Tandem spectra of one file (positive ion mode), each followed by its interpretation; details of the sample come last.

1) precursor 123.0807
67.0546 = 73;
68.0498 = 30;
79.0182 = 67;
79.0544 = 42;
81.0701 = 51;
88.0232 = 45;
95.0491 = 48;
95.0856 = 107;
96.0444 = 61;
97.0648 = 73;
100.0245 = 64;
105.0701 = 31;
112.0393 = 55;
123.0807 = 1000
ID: Ion formula C8H11O+; adduct and structure open. (p = 1.00). RT = 1.5 min.
Assigned peaks: m/z 67.0546 C5H7+ (C3H4O lost) | m/z 79.0182 C5H3O+ (C3H8 lost) | m/z 79.0544 C6H7+ (C2H4O lost) | m/z 81.0701 C6H9+ (C2H2O lost) | m/z 95.0491 C6H7O+ (C2H4 lost) | m/z 95.0856 C7H11+ (CO lost) | m/z 97.0648 C6H9O+ (C2H2 lost) | m/z 105.0701 C8H9+ (H2O lost)

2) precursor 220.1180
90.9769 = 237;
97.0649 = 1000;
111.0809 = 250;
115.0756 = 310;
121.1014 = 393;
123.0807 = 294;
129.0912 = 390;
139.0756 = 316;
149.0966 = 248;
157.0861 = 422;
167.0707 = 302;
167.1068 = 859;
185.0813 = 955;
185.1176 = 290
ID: C9H18NO5+; most likely C9H14O5 as [M+NH4]+. No structure assigned. (p = 0.93). RT = 1.6 min.
Assigned peaks: m/z 97.0649 C6H9O+ | m/z 111.0809 C7H11O+ | m/z 115.0756 C6H11O2+ | m/z 129.0912 C7H13O2+ (C2H5NO3 lost) | m/z 139.0756 C8H11O2+ (CH7NO3 lost) | m/z 157.0861 C8H13O3+ (CH5NO2 lost) | m/z 167.0707 C9H11O3+ (2 H2O + NH3 lost) | m/z 185.0813 C9H13O4+ (H2O + NH3 lost)

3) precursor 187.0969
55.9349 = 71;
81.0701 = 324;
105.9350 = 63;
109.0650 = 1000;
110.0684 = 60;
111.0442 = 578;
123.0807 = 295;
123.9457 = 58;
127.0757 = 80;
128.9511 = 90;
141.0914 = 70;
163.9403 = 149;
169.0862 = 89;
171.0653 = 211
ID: Ion formula C9H15O4+; adduct and structure open. (p = 0.96). RT = 1.5 min.
Assigned peaks: m/z 81.0701 C6H9+ | m/z 109.0650 C7H9O+ (C2H6O3 lost) | m/z 111.0442 C6H7O2+ (C3H8O2 lost) | m/z 127.0757 C7H11O2+ (C2H4O2 lost) | m/z 141.0914 C8H13O2+ (CH2O2 lost) | m/z 169.0862 C9H13O3+ (H2O lost) | m/z 171.0653 C8H11O4+ (CH4 lost)

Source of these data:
Organism or sample type: Mus musculus
Acquired on: Q Exactive
Run details: material: feces; treatment: mono-colonized with Clostridium ramosum
Dataset: Mono-Colonized GF Reporter Mice
